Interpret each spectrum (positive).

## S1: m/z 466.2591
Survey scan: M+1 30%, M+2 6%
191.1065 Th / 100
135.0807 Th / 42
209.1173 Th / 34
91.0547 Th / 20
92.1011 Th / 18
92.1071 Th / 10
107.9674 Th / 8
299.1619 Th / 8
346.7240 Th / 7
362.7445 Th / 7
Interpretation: C28H36NO5+; most likely C28H32O5 as [M+NH4]+. No structure assigned. (p = 0.92). tR 197 s. Collision energy 30.
Assigned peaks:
- 91.0547: C7H7+
- 135.0807: C9H11O+
- 191.1065: C12H15O2+
- 209.1173: C12H17O3+
Structure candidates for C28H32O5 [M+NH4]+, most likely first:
- CC(C)(c1ccc(OCC(O)COCc2ccccc2)cc1)c1ccc(OCC2CO2)cc1 (in silico) (0.19)
- none of these (0.81)

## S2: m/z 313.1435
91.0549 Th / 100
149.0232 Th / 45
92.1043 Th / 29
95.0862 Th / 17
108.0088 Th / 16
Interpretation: [M+H]+ of C19H20O4: Benzyl butyl phthalate, CCCCOC(=O)c1ccccc1C(=O)OCc1ccccc1, or an isomer much like it. (p = 0.95). tR 198 s. Collision energy 30.
Assigned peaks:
- 91.0549: C7H7+
- 95.0862: C7H11+
- 149.0232: C8H5O3+ (loss of C11H16O)
Structure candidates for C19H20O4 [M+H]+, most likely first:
- Benzyl butyl phthalate, CCCCOC(=O)c1ccccc1C(=O)OCc1ccccc1 (0.95)
- none of these (0.05)

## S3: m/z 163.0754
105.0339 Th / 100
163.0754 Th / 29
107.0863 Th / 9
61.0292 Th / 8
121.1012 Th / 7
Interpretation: The ion is C10H11O2+. (p = 1.00). tR 200 s. Collision energy 30.
Assigned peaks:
- 61.0292: C2H5O2+ (loss of C8H6)
- 105.0339: C7H5O+ (loss of C3H6O)
- 107.0863: C8H11+ (loss of C2O2)
- 163.0754: precursor
Structure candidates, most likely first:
- Allyl benzoate, C=CCOC(=O)c1ccccc1 as [M+H]+ (0.23)
- Benzoylacetone, CC(=O)CC(=O)c1ccccc1 as [M+H]+ (0.15)
- 3-hydroxypropyl benzoate, O=C(OCCCO)c1ccccc1 as [M+H-H2O]+ (0.05)
- none of these (0.57)

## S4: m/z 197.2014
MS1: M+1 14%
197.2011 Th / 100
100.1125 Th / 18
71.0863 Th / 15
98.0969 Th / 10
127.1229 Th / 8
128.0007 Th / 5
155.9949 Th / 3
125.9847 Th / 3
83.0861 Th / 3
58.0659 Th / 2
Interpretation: The ion is C12H25N2+. (p = 0.99). tR 201 s. Collision energy 30.
Assigned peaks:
- 58.0659: C3H8N+ (loss of C9H17N)
- 71.0863: C5H11+ (loss of C7H14N2)
- 83.0861: C6H11+ (loss of C6H14N2)
- 98.0969: C6H12N+ (loss of C6H13N)
- 100.1125: C6H14N+ (loss of C6H11N)
- 127.1229: C7H15N2+ (loss of C5H10)
- 197.2011: precursor

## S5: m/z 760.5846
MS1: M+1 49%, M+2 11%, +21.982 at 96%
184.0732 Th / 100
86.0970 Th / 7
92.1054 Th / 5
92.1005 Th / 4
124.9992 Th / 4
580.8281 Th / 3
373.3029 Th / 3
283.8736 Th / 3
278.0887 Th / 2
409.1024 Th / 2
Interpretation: phosphatidylcholine; PC 34:1; C42H82NO8P; [M+H]+. tR 201 s. Collision energy 30.
Assigned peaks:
- 86.0970: C5H12N+
- 184.0732: C5H15NO4P+

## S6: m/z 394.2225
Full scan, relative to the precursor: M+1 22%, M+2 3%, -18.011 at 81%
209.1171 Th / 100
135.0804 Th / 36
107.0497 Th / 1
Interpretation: [M+NH4]+ of C21H28O6: Bisphenol A bis(2,3-dihydroxypropyl) ether, CC(C)(c1ccc(OCC(O)CO)cc1)c1ccc(OCC(O)CO)cc1. Class: Benzene and substituted derivatives. (p = 0.93). tR 202 s. Collision energy 30.
Assigned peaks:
- 135.0804: C9H11O+
- 209.1171: C12H17O3+ (loss of C9H15NO3)
Structure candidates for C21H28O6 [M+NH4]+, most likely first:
- Bisphenol A bis(2,3-dihydroxypropyl) ether, CC(C)(c1ccc(OCC(O)CO)cc1)c1ccc(OCC(O)CO)cc1 (0.93)
- none of these (0.07)

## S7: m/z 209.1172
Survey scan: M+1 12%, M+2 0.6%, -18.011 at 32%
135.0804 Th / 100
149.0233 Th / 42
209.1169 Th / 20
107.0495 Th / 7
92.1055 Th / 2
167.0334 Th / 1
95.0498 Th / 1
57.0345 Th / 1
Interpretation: The ion is C12H17O3+. Possibly formed in the source. (p = 0.99). tR 202 s. Collision energy 30.
Assigned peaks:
- 107.0495: C7H7O+ (loss of C5H10O2)
- 135.0804: C9H11O+ (loss of C3H6O2)
- 209.1169: precursor

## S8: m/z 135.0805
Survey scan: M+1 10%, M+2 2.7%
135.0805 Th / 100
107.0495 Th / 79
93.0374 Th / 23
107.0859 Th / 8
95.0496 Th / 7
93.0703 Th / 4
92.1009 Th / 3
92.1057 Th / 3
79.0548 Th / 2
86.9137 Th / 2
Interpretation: The ion is C9H11O+. (p = 1.00). tR 202 s. Collision energy 30.
Assigned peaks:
- 93.0703: C7H9+ (loss of C2H2O)
- 95.0496: C6H7O+ (loss of C3H4)
- 107.0495: C7H7O+ (loss of C2H4)
- 107.0859: C8H11+ (loss of CO)
- 135.0805: precursor

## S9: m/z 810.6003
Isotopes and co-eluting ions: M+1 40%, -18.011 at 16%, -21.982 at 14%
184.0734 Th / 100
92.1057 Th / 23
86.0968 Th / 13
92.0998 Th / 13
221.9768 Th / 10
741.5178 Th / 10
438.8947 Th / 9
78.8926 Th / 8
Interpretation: Level 3: PC 38:4 | C46H84NO8P | [M+H]+. Sum composition; the individual chains are not resolved. tR 203 s. Collision energy 30.
Assigned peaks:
- 86.0968: C5H12N+
- 184.0734: C5H15NO4P+

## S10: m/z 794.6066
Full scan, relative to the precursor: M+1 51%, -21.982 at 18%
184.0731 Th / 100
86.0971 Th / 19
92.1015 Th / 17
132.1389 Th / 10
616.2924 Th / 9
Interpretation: Lipid: PC O-38:5 (C46H84NO7P, [M+H]+). Only the total of carbons and double bonds is known. tR 203 s. Collision energy 30.
Assigned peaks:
- 86.0971: C5H12N+
- 132.1389: C7H18NO+
- 184.0731: C5H15NO4P+

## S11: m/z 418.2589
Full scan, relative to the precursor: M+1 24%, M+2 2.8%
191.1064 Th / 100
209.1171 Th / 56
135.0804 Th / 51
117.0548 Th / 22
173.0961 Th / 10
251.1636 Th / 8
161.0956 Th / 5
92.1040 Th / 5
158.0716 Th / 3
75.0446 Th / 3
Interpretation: C24H36NO5+; most likely C24H32O5 as [M+NH4]+. No structure assigned. (p = 0.99). tR 204 s. Collision energy 30.
Assigned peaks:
- 117.0548: C5H9O3+
- 135.0804: C9H11O+
- 173.0961: C12H13O+
- 191.1064: C12H15O2+
- 209.1171: C12H17O3+
Structure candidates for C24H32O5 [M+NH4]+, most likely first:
- CCCOCC(O)COc1ccc(C(C)(C)c2ccc(OCC3CO3)cc2)cc1 (0.27)
- CC(C)OCC(O)COc1ccc(C(C)(C)c2ccc(OCC3CO3)cc2)cc1 (in silico) (0.16)
- none of these (0.57)

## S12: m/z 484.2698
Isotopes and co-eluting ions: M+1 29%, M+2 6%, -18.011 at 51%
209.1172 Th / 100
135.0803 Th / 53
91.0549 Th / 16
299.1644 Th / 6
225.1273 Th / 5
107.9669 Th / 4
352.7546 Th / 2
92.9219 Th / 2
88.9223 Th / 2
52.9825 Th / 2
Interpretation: C28H38NO6+; most likely C28H34O6 as [M+NH4]+. No structure assigned. (p = 0.99). tR 205 s. Collision energy 30.
Assigned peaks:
- 91.0549: C7H7+
- 135.0803: C9H11O+
- 209.1172: C12H17O3+
- 225.1273: C16H17O+
- 299.1644: C19H23O3+ (loss of C9H15NO3)
Structure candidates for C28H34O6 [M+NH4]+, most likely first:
- CC(C)(c1ccc(OCC(O)CO)cc1)c1ccc(OCC(O)COCc2ccccc2)cc1 (in silico) (0.22)
- none of these (0.78)

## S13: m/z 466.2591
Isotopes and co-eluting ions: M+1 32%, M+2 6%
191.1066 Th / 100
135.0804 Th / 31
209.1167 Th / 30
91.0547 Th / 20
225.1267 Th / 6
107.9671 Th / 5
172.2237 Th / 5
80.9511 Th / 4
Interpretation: C28H36NO5+; most likely C28H32O5 as [M+NH4]+. No structure assigned. (p = 0.93). tR 206 s. Collision energy 30.
Assigned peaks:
- 91.0547: C7H7+
- 135.0804: C9H11O+
- 191.1066: C12H15O2+
Structure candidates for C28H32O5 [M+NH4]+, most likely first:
- CC(C)(c1ccc(OCC(O)COCc2ccccc2)cc1)c1ccc(OCC2CO2)cc1 (in silico) (0.19)
- none of these (0.81)

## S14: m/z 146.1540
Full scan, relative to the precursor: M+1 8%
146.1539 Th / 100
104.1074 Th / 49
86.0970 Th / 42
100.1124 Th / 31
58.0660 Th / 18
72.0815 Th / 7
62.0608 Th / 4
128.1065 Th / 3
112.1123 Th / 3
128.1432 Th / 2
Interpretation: C8H20NO+; most likely C8H19NO as [M+H]+. No structure assigned. (p = 0.90). tR 206 s. Collision energy 30.
Assigned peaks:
- 58.0660: C3H8N+ (loss of C5H12O)
- 62.0608: C2H8NO+ (loss of C6H12)
- 72.0815: C4H10N+ (loss of C4H10O)
- 86.0970: C5H12N+ (loss of C3H8O)
- 100.1124: C6H14N+ (loss of C2H6O)
- 104.1074: C5H14NO+ (loss of C3H6)
- 112.1123: C7H14N+ (loss of CH6O)
- 128.1432: C8H18N+ (loss of H2O)
- 146.1539: precursor
Structure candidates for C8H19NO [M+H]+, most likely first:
- N-ethyl-N-propylpropan-1-amine oxide, CCC[N+]([O-])(CC)CCC (0.31)
- CCCC[N+](C)([O-])CCC (in silico) (0.06)
- none of these (0.63)

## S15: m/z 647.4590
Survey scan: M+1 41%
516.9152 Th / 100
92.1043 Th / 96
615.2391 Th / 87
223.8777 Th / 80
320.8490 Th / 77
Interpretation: Unassigned. tR 208 s. Collision energy 30.

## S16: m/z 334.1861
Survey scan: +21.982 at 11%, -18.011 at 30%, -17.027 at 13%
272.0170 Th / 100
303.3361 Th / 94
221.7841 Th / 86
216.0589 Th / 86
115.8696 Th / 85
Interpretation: Unknown. tR 208 s. Collision energy 30.

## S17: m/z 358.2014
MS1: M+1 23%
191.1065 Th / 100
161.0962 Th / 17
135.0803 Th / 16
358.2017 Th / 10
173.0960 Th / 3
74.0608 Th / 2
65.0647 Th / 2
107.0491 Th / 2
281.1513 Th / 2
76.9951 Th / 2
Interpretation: Level 2: Bisphenol A diglycidyl ether | C21H24O4 | [M+NH4]+ | CC(C)(c1ccc(OCC2CO2)cc1)c1ccc(OCC2CO2)cc1 Isomers are not excluded. tR 209 s. Collision energy 30.
Assigned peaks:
- 74.0608: C3H8NO+
- 107.0491: C7H7O+
- 135.0803: C9H11O+
- 161.0962: C11H13O+ (loss of C10H15NO3)
- 173.0960: C12H13O+ (loss of C9H15NO3)
- 191.1065: C12H15O2+ (loss of C9H13NO2)
- 358.2017: precursor

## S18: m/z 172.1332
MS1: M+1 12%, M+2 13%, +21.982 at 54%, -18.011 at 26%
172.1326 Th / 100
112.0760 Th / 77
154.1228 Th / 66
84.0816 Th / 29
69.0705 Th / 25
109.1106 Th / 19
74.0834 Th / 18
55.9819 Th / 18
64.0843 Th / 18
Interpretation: C9H18NO2+; most likely C9H17NO2 as [M+H]+. No structure assigned. (p = 0.80). tR 209 s. Collision energy 30.
Assigned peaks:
- 69.0705: C5H9+ (loss of C4H9NO2)
- 84.0816: C5H10N+ (loss of C4H8O2)
- 112.0760: C6H10NO+ (loss of C3H8O)
- 154.1228: C9H16NO+ (loss of H2O)
- 172.1326: precursor

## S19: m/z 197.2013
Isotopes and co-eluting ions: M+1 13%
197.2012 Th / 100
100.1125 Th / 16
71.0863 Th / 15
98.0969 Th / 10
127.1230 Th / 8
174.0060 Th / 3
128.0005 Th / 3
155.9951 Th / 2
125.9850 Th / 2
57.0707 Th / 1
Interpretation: The ion is C12H25N2+. (p = 0.99). tR 210 s. Collision energy 30.
Assigned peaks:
- 57.0707: C4H9+ (loss of C8H16N2)
- 71.0863: C5H11+ (loss of C7H14N2)
- 98.0969: C6H12N+ (loss of C6H13N)
- 100.1125: C6H14N+ (loss of C6H11N)
- 127.1230: C7H15N2+ (loss of C5H10)
- 197.2012: precursor

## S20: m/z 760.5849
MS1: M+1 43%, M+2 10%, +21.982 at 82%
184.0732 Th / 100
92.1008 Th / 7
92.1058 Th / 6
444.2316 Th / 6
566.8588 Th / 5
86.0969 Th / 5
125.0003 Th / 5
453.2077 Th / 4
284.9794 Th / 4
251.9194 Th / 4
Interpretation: [M+H]+ of PC 34:1, C42H82NO8P (rule-based lipid annotation). tR 210 s. Collision energy 30.
Assigned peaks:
- 86.0969: C5H12N+
- 125.0003: C2H6O4P+
- 184.0732: C5H15NO4P+

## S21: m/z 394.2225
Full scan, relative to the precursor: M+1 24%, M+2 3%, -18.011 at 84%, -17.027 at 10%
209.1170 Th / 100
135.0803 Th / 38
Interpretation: [M+NH4]+ of C21H28O6: Bisphenol A bis(2,3-dihydroxypropyl) ether, CC(C)(c1ccc(OCC(O)CO)cc1)c1ccc(OCC(O)CO)cc1. Class: Benzene and substituted derivatives. (p = 0.93). tR 211 s. Collision energy 30.
Assigned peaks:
- 135.0803: C9H11O+
- 209.1170: C12H17O3+ (loss of C9H15NO3)
Structure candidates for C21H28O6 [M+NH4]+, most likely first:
- Bisphenol A bis(2,3-dihydroxypropyl) ether, CC(C)(c1ccc(OCC(O)CO)cc1)c1ccc(OCC(O)CO)cc1 (0.93)
- none of these (0.07)

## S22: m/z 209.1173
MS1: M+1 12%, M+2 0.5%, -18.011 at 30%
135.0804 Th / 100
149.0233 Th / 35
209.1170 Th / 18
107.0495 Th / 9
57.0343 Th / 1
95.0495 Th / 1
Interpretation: The ion is C12H17O3+. Possibly formed in the source. (p = 0.99). tR 211 s. Collision energy 30.
Assigned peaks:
- 107.0495: C7H7O+ (loss of C5H10O2)
- 135.0804: C9H11O+ (loss of C3H6O2)
- 209.1170: precursor

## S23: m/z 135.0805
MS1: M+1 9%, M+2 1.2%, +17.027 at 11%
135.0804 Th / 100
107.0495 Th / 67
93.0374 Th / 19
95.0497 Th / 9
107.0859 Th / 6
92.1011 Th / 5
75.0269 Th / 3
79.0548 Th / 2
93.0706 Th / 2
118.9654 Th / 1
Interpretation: The ion is C9H11O+. Class: Phenol ethers. (p = 1.00). tR 211 s. Collision energy 30.
Assigned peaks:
- 95.0497: C6H7O+ (loss of C3H4)
- 107.0495: C7H7O+ (loss of C2H4)
- 107.0859: C8H11+ (loss of CO)
- 135.0804: precursor

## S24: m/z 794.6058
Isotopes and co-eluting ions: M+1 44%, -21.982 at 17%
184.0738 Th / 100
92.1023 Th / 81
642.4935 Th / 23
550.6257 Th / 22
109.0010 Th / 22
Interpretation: Level 3: PC O-38:5 | C46H84NO7P | [M+H]+. tR 212 s. Collision energy 30.
Assigned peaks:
- 184.0738: C5H15NO4P+

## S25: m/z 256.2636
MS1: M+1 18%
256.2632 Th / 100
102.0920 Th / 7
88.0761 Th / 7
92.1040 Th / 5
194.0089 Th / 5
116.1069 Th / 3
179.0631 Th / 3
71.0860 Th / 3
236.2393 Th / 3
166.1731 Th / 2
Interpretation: C16H34NO+; most likely C16H33NO as [M+H]+. No structure assigned. (p = 0.93). tR 213 s. Collision energy 30.
Assigned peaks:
- 71.0860: C5H11+ (loss of C11H23NO)
- 88.0761: C4H10NO+ (loss of C12H24)
- 102.0920: C5H12NO+ (loss of C11H22)
- 116.1069: C6H14NO+ (loss of C10H20)
- 256.2632: precursor

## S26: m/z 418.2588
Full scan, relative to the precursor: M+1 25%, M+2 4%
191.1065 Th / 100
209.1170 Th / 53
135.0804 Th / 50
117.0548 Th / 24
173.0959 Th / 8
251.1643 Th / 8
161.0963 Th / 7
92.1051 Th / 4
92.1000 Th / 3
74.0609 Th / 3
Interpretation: C24H36NO5+; most likely C24H32O5 as [M+NH4]+. No structure assigned. (p = 0.99). tR 213 s. Collision energy 30.
Assigned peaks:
- 117.0548: C5H9O3+
- 135.0804: C9H11O+
- 161.0963: C11H13O+
- 173.0959: C12H13O+
- 191.1065: C12H15O2+
- 209.1170: C12H17O3+
- 251.1643: C15H23O3+ (loss of C9H13NO2)
Structure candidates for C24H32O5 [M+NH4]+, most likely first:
- CCCOCC(O)COc1ccc(C(C)(C)c2ccc(OCC3CO3)cc2)cc1 (0.27)
- CC(C)OCC(O)COc1ccc(C(C)(C)c2ccc(OCC3CO3)cc2)cc1 (in silico) (0.16)
- none of these (0.57)

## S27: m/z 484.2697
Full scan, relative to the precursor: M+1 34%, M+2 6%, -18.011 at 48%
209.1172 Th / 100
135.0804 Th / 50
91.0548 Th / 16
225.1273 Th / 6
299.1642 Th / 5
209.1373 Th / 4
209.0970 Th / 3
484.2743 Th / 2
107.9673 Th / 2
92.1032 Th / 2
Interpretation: C28H38NO6+; most likely C28H34O6 as [M+NH4]+. No structure assigned. (p = 0.99). tR 214 s. Collision energy 30.
Assigned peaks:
- 91.0548: C7H7+
- 135.0804: C9H11O+
- 209.1172: C12H17O3+
- 225.1273: C16H17O+
- 484.2743: precursor
Structure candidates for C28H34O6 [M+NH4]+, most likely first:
- CC(C)(c1ccc(OCC(O)CO)cc1)c1ccc(OCC(O)COCc2ccccc2)cc1 (in silico) (0.22)
- none of these (0.78)

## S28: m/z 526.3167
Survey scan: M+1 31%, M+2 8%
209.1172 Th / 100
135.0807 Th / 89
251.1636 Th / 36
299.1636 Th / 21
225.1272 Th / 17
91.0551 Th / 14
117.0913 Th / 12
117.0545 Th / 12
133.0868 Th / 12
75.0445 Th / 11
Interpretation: C31H44NO6+; most likely C31H40O6 as [M+NH4]+. No structure assigned. (p = 0.92). tR 214 s. Collision energy 30.
Assigned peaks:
- 75.0445: C3H7O2+
- 91.0551: C7H7+
- 117.0545: C5H9O3+
- 117.0913: C6H13O2+
- 135.0807: C9H11O+
- 209.1172: C12H17O3+
Structure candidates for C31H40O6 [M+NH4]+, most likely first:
- CC(C)OCC(O)COc1ccc(C(C)(C)c2ccc(OCC(O)COCc3ccccc3)cc2)cc1 (in silico) (0.21)
- none of these (0.79)

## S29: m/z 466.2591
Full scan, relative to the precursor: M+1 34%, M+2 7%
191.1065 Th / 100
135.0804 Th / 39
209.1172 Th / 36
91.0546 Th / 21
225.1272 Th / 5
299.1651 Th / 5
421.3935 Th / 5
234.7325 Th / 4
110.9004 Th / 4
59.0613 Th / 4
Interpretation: C28H36NO5+; most likely C28H32O5 as [M+NH4]+. No structure assigned. (p = 0.93). tR 215 s. Collision energy 30.
Assigned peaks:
- 91.0546: C7H7+
- 135.0804: C9H11O+
- 191.1065: C12H15O2+
- 209.1172: C12H17O3+
- 225.1272: C16H17O+
- 299.1651: C19H23O3+ (loss of C9H13NO2)
Structure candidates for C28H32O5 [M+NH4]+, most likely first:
- CC(C)(c1ccc(OCC(O)COCc2ccccc2)cc1)c1ccc(OCC2CO2)cc1 (in silico) (0.19)
- none of these (0.81)

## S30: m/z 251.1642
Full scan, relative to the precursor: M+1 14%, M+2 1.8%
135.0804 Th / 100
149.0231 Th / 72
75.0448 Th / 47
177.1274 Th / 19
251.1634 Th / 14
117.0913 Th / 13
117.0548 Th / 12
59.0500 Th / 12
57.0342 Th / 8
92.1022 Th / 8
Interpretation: The ion is C15H23O3+. Possibly formed in the source. (p = 0.99). tR 218 s. Collision energy 30.
Assigned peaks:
- 57.0342: C3H5O+ (loss of C12H18O2)
- 59.0500: C3H7O+ (loss of C12H16O2)
- 75.0448: C3H7O2+ (loss of C12H16O)
- 117.0548: C5H9O3+ (loss of C10H14)
- 117.0913: C6H13O2+ (loss of C9H10O)
- 135.0804: C9H11O+ (loss of C6H12O2)
- 177.1274: C12H17O+ (loss of C3H6O2)
- 251.1634: precursor

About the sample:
Sample origin: Homo sapiens
Acquired on: Thermo Q Exactive Orbitrap
Material: cultured CD34+-derived reticulocytes
Extract: MeOH:MeCN:H2O (5:3:2)
Method: lipidomics, positive mode
Title: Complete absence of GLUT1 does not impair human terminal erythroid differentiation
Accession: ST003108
